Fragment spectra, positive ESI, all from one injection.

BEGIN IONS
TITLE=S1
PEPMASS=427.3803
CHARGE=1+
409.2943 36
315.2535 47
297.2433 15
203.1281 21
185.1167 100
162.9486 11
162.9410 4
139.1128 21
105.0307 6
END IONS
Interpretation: Peaks explained: 315.2535 C18H35O4+, 297.2433 C18H33O3+, 203.1281 C10H19O4+, 185.1167 C10H17O3+. Ion C26H51O4+, likely [M+H]+ of C26H50O4; structure open. Likely class: Fatty Acyls. RT 8.9 min.
Chance of each structure for C26H50O4 [M+H]+: Dioctyl sebacate, CCCCCCCCOC(=O)CCCCCCCCC(=O)OCCCCCCCC: 0.30 | bis (2ethylhexyl) sebacate, CCCCC(CC)COC(=O)CCCCCCCCC(=O)OCC(CC)CCCC: 0.14 | bis(6-methylheptyl) decanedioate, CC(C)CCCCCOC(=O)CCCCCCCCC(=O)OCCCCCC(C)C: 0.04 | none of these: 0.52

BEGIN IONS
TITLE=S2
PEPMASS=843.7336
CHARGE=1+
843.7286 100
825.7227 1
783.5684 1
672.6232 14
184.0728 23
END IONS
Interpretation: Assigned ions: 825.7227 C49H98N2O5P+, 184.0728 C5H15NO4P+. Fragments are those of a sphingomyelin. Mass fits SM 44:1;O2, C49H99N2O6P, as [M+H]+. RT 8.9 min.

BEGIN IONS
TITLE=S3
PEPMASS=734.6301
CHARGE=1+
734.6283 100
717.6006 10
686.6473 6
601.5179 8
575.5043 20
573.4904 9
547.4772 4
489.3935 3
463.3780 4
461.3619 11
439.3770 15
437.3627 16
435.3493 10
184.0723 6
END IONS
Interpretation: Fragment formulas: 717.6006 C45H81O6+, 575.5043 C37H67O4+, 461.3619 C29H49O4+, 439.3770 C27H51O4+, 437.3627 C27H49O4+, 435.3493 C27H47O4+. The ion is C45H84NO6+. Likely class: Glycerolipids. RT 9.0 min.

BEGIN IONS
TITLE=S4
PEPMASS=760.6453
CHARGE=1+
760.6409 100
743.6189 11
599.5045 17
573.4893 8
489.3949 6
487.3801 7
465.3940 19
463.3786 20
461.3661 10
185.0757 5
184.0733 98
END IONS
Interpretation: Fragments: 743.6189 C47H83O6+, 599.5045 C39H67O4+, 465.3940 C29H53O4+, 463.3786 C29H51O4+. Lipid: TG 44:4 (C47H82O6, [M+NH4]+). Sum composition; the individual chains are not resolved. RT 9.1 min.

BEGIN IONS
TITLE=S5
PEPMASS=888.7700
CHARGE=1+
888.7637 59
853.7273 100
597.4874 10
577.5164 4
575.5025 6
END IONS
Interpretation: Assigned ions: 853.7273 C55H97O6+, 575.5025 C37H67O4+. Ion C55H102NO7+, likely [M+NH4]+ of C55H98O7; structure open. Likely class: Glycerolipids. RT 9.1 min.

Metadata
Preparation in this study: Serum lipid extraction.
Run type: pooled QC
Method: LC-QTOF positive mode
Study: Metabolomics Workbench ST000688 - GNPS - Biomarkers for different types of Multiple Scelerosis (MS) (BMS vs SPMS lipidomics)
